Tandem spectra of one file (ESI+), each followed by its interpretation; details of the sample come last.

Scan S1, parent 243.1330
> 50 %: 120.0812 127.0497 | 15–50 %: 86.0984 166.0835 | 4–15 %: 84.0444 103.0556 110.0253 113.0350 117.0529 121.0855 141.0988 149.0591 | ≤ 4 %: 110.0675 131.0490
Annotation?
Ion formula C11H19N2O4+; adduct and structure open. It comes off at 0.6 min.
Assigned peaks: 149.0591 C9H9O2+ | 127.0497 C5H7N2O2+ | 120.0812 C8H10N+ | 113.0350 C4H5N2O2+ | 84.0444 C4H6NO+

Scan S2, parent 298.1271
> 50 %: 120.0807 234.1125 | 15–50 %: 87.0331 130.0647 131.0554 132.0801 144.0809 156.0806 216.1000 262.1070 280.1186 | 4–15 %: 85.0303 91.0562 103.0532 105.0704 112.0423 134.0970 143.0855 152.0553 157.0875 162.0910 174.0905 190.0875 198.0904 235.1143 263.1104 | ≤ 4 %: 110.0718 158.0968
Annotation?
Ion C14H20NO6+, likely [M+H]+ of C14H19NO6; structure open. It comes off at 0.6 min.
Candidates for C14H19NO6 [M+H]+, with the chance of each: O=C(O)C(Cc1ccccc1)NCC1(O)OCC(O)C1O: 28% | O=CC(NC(Cc1ccccc1)C(=O)O)C(O)C(O)CO (in silico): 5% | O=C(O)C(Cc1ccccc1)N=CC(O)C(O)C(O)CO (in silico): 3% | other: 64%
Assigned peaks: 262.1070 C14H16NO4+ | 234.1125 C13H16NO3+ | 198.0904 C13H12NO+ | 174.0905 C11H12NO+ | 162.0910 C10H12NO+ | 156.0806 C11H10N+ | 152.0553 C4H10NO5+ | 144.0809 C10H10N+ | 143.0855 C11H11+ | 134.0970 C9H12N+ | 132.0801 C9H10N+ | 130.0647 C9H8N+ | 120.0807 C8H10N+ | 105.0704 C8H9+ | 103.0532 C8H7+

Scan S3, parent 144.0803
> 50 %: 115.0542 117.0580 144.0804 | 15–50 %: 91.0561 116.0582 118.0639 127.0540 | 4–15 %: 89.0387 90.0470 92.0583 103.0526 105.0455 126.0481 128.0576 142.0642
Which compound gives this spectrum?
Ion formula C10H10N+; adduct and structure open. This ion alone may not settle the call. It comes off at 1.3 min.
Assigned peaks: 144.0804 precursor | 127.0540 C10H7+ | 117.0580 C8H7N+• | 115.0542 C9H7+ | 90.0470 C7H6+• | 89.0387 C7H5+

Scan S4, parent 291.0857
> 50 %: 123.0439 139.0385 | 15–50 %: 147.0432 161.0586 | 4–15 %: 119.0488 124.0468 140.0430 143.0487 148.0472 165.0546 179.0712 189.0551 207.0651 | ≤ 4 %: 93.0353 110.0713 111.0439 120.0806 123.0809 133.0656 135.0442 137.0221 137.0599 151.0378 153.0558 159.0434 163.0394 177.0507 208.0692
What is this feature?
Neutral formula C15H14O6 ([M+H]+); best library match epicatechin, SMILES c12cc(O)cc(O)c1CC(O)C(c1ccc(O)c(O)c1)O2. The isomer 3`,4,4`,5,7-Pentahydroxyflavan (Oc1cc(O)c2c(c1)OC(c1ccc(O)c(O)c1)CC2O) fits about as well. It comes off at 2.7 min.
Assigned peaks: 207.0651 C11H11O4+ | 189.0551 C11H9O3+ | 165.0546 C9H9O3+ | 163.0394 C9H7O3+ | 161.0586 C10H9O2+ | 159.0434 C10H7O2+ | 151.0378 C8H7O3+ | 147.0432 C9H7O2+ | 143.0487 C10H7O+ | 139.0385 C7H7O3+ | 137.0221 C7H5O3+ | 135.0442 C8H7O2+ | 123.0439 C7H7O2+ | 119.0488 C8H7O+ | 111.0439 C6H7O2+

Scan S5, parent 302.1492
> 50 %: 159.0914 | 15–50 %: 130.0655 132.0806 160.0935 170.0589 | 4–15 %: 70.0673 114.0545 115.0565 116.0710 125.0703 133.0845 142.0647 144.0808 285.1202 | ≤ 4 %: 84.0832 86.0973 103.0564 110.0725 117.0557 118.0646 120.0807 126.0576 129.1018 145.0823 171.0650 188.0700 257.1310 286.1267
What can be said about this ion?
[M+H]+ of C16H19N3O3. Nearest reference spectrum trp-pro, NC(Cc1c[nH]c2ccccc12)C(=O)N1CCCC1C(=O)O; the fit is partial, so an isomer is as likely. It comes off at 2.9 min.
Assigned peaks: 170.0589 C11H8NO+ | 159.0914 C10H11N2+ | 144.0808 C10H10N+ | 132.0806 C9H10N+

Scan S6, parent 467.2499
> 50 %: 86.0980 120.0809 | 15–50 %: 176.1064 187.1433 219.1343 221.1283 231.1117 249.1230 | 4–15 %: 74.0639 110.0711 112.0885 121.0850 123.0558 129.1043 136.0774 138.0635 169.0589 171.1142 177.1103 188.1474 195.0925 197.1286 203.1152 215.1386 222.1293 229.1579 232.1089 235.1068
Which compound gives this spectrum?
Ion C22H35N4O7+, likely [M+H]+ of C22H34N4O7; structure open. It comes off at 3.0 min.
Candidates for C22H34N4O7 [M+H]+, with the chance of each: CC(C)CC(NC(=O)C(NC(=O)C(N)Cc1ccccc1)C(C)O)C(=O)NC(CO)C(=O)O (in silico): 16% | CCC(C)C(NC(=O)C(NC(=O)C(N)Cc1ccccc1)C(C)O)C(=O)NC(CO)C(=O)O (in silico): 7% | other: 77%
Assigned peaks: 249.1230 C13H17N2O3+ | 235.1068 C12H15N2O3+ | 231.1117 C13H15N2O2+ | 229.1579 C16H21O+ | 221.1283 C12H17N2O2+ | 219.1343 C9H19N2O4+ | 215.1386 C10H19N2O3+ | 197.1286 C10H17N2O2+ | 187.1433 C9H19N2O2+ | 176.1064 C11H14NO+ | 123.0558 C6H7N2O+ | 120.0809 C8H10N+ | 110.0711 C5H8N3+

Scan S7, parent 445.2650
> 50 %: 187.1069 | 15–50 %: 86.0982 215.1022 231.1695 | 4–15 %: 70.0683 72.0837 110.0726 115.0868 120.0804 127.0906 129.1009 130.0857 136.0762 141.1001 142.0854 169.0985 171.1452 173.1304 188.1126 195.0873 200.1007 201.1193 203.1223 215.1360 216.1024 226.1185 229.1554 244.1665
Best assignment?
Ion C20H37N4O7+, likely [M+H]+ of C20H36N4O7; structure open. Class: Polypeptides. It comes off at 3.1 min.
Candidates for C20H36N4O7 [M+H]+, with the chance of each: CC(C)CC(NC(=O)C(NC(=O)C(N)CC(=O)O)C(C)C)C(=O)NC(C(=O)O)C(C)C (in silico): 16% | CCC(C)C(NC(=O)C(NC(=O)C(N)CC(=O)O)C(C)C)C(=O)NC(C(=O)O)C(C)C (in silico): 5% | other: 79%
Assigned peaks: 231.1695 C11H23N2O3+ | 226.1185 C10H16N3O3+ | 216.1024 C13H14NO2+ | 215.1022 C9H15N2O4+ | 195.0873 C8H11N4O2+ | 187.1069 C8H15N2O3+ | 142.0854 C7H12NO2+ | 136.0762 C8H10NO+ | 130.0857 C6H12NO2+ | 120.0804 C8H10N+ | 115.0868 C5H11N2O+

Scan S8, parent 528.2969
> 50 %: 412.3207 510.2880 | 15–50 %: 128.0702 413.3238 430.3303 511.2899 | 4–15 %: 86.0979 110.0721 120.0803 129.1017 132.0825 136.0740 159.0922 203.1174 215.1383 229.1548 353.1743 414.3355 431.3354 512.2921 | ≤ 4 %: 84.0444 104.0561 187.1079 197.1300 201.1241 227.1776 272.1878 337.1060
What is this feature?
Ion C27H46NO7S+, likely [M+H]+ of C27H45NO7S; structure open. It comes off at 3.5 min.
Assigned peaks: 510.2880 C27H44NO6S+ | 430.3303 C27H44NO3+ | 128.0702 C6H10NO2+ | 120.0803 C8H10N+

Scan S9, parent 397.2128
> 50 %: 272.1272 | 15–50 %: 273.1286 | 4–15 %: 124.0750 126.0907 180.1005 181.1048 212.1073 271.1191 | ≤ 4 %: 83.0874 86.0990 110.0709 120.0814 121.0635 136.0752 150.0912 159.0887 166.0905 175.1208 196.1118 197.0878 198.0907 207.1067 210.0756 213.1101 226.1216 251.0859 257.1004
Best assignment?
Ion formula C23H29N2O4+; adduct and structure open. It comes off at 3.6 min.
Assigned peaks: 272.1272 C16H18NO3+ | 271.1191 C16H17NO3+• | 212.1073 C14H14NO+ | 126.0907 C7H12NO+ | 124.0750 C7H10NO+

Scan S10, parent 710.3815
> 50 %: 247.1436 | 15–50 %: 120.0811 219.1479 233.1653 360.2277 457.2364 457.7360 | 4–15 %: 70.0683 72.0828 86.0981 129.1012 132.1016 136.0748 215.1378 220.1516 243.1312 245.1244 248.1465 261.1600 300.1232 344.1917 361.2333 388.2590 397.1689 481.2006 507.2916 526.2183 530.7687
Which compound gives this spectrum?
Formula C40H48FN7O4 ([M+H]+), rings plus double bonds: 20. No structure assigned. It comes off at 3.7 min.
Assigned peaks: 526.2183 C28H28N7O4+ | 507.2916 C33H36FN4+ | 247.1436 C14H19N2O2+ | 245.1244 C9H17N4O4+ | 219.1479 C13H19N2O+ | 215.1378 C10H19N2O3+ | 132.1016 C6H14NO2+ | 129.1012 C6H13N2O+

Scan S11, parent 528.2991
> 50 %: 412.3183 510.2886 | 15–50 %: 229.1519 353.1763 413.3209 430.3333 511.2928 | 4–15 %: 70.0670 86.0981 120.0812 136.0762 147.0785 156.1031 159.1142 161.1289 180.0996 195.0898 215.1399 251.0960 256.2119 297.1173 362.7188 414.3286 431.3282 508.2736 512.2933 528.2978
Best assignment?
Ion C27H46NO7S+, likely [M+H]+ of C27H45NO7S; structure open. Class: Steroids and steroid derivatives. It comes off at 3.9 min.
Assigned peaks: 528.2978 precursor | 510.2886 C27H44NO6S+ | 353.1763 C19H29O4S+ | 136.0762 C8H10NO+ | 120.0812 C8H10N+

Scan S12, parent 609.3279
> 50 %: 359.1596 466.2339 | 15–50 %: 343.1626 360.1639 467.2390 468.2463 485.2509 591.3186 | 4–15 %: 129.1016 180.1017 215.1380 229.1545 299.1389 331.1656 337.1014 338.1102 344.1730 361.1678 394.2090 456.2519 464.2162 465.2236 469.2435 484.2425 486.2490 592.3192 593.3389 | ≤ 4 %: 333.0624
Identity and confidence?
Ion C33H45N4O7+, likely [M+H]+ of C33H44N4O7; structure open. It comes off at 4.0 min.
Assigned peaks: 591.3186 C33H43N4O6+ | 486.2490 C27H36NO7+ | 484.2425 C26H34N3O6+ | 467.2390 C26H33N3O5+• | 464.2162 C26H30N3O5+ | 456.2519 C30H34NO3+ | 359.1596 C19H23N2O5+ | 344.1730 C19H24N2O4+• | 343.1626 C16H25NO7+• | 337.1014 C15H17N2O7+ | 331.1656 C18H23N2O4+ | 299.1389 C17H19N2O3+ | 229.1545 C11H21N2O3+ | 215.1380 C10H19N2O3+ | 180.1017 C10H14NO2+ | 129.1016 C6H13N2O+

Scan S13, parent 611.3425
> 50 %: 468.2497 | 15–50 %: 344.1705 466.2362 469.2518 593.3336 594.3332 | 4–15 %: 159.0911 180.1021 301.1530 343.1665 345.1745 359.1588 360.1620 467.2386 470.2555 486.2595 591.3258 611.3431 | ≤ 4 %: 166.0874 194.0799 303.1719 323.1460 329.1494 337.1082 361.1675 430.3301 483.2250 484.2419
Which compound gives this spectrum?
Ion C33H47N4O7+, likely [M+H]+ of C33H46N4O7; structure open. It comes off at 4.0 min.
Candidates for C33H46N4O7 [M+H]+, with the chance of each: CCC1C(C=C2NC(Cc3[nH]c(CC4NC(=O)C(C(C)O)=C4C)c(C)c3CCC(=O)O)=C(CCC(=O)O)C2C)NC(=O)C1C: 6% | CC=C1C(O)NC(Cc2[nH]c(C=c3[nH]c(=C(O)C4NC(=O)C(C)C4CC)c(C)c3CCC(=O)O)c(CCC(=O)O)c2C)C1C: 6% | other: 88%
Assigned peaks: 593.3336 C33H45N4O6+ | 486.2595 C26H36N3O6+ | 466.2362 C31H32NO3+ | 359.1588 C19H23N2O5+ | 344.1705 C16H26NO7+ | 343.1665 C22H21N3O+• | 301.1530 C17H21N2O3+ | 180.1021 C10H14NO2+ | 159.0911 C10H11N2+

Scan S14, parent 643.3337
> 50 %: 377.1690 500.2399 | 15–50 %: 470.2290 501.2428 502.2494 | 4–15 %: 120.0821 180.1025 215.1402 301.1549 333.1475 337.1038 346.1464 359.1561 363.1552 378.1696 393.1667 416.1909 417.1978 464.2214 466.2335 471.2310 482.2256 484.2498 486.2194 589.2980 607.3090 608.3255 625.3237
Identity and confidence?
Best formula C31H43FN8O6 as [M+H]+; not identified further. It comes off at 4.0 min.
Assigned peaks: 625.3237 C31H42FN8O5+ | 500.2399 C24H31FN7O4+ | 215.1402 C8H16FN6+ | 120.0821 C5H11FNO+

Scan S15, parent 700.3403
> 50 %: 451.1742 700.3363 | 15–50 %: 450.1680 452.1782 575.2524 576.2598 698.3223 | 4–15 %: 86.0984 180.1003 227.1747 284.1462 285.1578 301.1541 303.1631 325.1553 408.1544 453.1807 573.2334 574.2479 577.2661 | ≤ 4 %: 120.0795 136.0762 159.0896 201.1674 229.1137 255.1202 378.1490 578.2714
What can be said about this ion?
C38H44F2N7O4+ fits the precursor and fragments; [M+H]+ of C38H43F2N7O4. Structure not assigned. It comes off at 4.1 min.
Assigned peaks: 700.3363 precursor | 576.2598 C34H34N5O4+ | 575.2524 C34H33N5O4+• | 227.1747 C12H23N2O2+

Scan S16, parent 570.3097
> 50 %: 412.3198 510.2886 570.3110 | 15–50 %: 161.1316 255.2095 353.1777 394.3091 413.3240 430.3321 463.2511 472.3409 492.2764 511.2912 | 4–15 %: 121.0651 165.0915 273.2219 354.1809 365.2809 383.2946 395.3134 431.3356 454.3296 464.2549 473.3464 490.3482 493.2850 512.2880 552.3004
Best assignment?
Ion C29H48NO8S+, likely [M+H]+ of C29H47NO8S; structure open. It comes off at 4.3 min.
Assigned peaks: 570.3110 precursor | 510.2886 C27H44NO6S+ | 492.2764 C27H42NO5S+ | 472.3409 C29H46NO4+ | 463.2511 C26H39O5S+ | 454.3296 C26H46O6+• | 430.3321 C27H44NO3+ | 412.3198 C27H42NO2+ | 394.3091 C27H40NO+ | 383.2946 C26H39O2+ | 353.1777 C19H29O4S+ | 255.2095 C19H27+ | 165.0915 C10H13O2+ | 161.1316 C12H17+ | 121.0651 C8H9O+

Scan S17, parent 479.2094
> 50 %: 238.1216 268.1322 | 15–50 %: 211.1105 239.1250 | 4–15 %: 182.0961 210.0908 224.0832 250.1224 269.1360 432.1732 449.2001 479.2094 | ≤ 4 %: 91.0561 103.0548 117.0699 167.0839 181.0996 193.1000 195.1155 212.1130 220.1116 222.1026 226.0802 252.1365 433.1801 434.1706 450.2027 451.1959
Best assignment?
Ion C28H32ClN2O3+, likely [M+H]+ of C28H31ClN2O3; structure open. It comes off at 4.4 min.
Assigned peaks: 479.2094 precursor | 432.1732 C27H27ClNO2+ | 268.1322 C17H18NO2+ | 250.1224 C17H16NO+ | 238.1216 C16H16NO+ | 224.0832 C12H15ClNO+ | 211.1105 C15H15O+ | 210.0908 C14H12NO+ | 182.0961 C13H12N+

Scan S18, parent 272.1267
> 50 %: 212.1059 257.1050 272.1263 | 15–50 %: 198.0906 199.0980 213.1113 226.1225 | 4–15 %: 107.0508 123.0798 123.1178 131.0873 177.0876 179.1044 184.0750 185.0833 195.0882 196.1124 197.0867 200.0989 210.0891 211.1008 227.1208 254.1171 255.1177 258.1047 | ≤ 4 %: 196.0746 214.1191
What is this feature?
Ion C16H18NO3+, likely [M+H]+ of C16H17NO3; structure open. It comes off at 4.5 min.
Assigned peaks: 272.1263 precursor | 257.1050 C15H15NO3+• | 254.1171 C16H16NO2+ | 226.1225 C15H16NO+ | 212.1059 C14H14NO+ | 199.0980 C13H13NO+• | 198.0906 C13H12NO+ | 196.1124 C14H14N+ | 196.0746 C13H10NO+ | 195.0882 C10H13NO3+• | 184.0750 C12H10NO+ | 123.0798 C8H11O+

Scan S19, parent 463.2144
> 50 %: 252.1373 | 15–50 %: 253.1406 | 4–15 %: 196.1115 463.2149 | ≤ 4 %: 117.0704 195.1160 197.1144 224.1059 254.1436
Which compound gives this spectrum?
Best structure, with high confidence: desmethyl loperamide, CNC(=O)C(CCN1CCC(O)(c2ccc(Cl)cc2)CC1)(c1ccccc1)c1ccccc1 (C28H31ClN2O2, [M+H]+). It comes off at 4.8 min.
Candidates for C28H31ClN2O2 [M+H]+, with the chance of each: desmethyl loperamide, CNC(=O)C(CCN1CCC(O)(c2ccc(Cl)cc2)CC1)(c1ccccc1)c1ccccc1: 99% | other: 1%
Assigned peaks: 463.2149 precursor | 252.1373 C17H18NO+ (*CCC(C(=O)NC)(c1ccccc1)c1ccccc1) | 196.1115 C14H14N+

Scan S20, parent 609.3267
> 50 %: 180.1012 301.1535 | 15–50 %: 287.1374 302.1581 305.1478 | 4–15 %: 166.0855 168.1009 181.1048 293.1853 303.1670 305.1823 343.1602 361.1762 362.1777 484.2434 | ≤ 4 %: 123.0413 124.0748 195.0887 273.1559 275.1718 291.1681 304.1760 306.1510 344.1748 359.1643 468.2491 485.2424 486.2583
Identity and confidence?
Ion C33H45N4O7+, likely [M+H]+ of C33H44N4O7; structure open. It comes off at 4.9 min.
Candidates for C33H44N4O7 [M+H]+, with the chance of each: C=CC1=C(C)C(Cc2[nH]c(Cc3[nH]c(CC4NC(=O)C(C)C4CCO)c(C)c3CCC(=O)O)c(CCC(=O)O)c2C)NC1=O: 12% | other: 88%
Assigned peaks: 484.2434 C26H34N3O6+ | 361.1762 C19H25N2O5+ | 343.1602 C14H23N4O6+ | 305.1823 C12H25N4O5+ | 305.1478 C16H21N2O4+ | 301.1535 C17H21N2O3+ | 293.1853 C16H25N2O3+ | 287.1374 C16H19N2O3+ | 180.1012 C10H14NO2+ | 168.1009 C9H14NO2+ | 166.0855 C9H12NO2+

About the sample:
Organism: Homo sapiens
MS platform: maXis
Preparation in this study: Fecal extracts analysed by C18 reversed-phase UHPLC with positive-mode LC-MS/MS on a Bruker maXis Impact.
Treatment: baseline before ketone supplementation
Time: baseline
Method: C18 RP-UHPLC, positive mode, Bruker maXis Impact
Material: feces
Dataset: OSU - STAK - Human Fecal Samples - Ketone Supplementation
Accession: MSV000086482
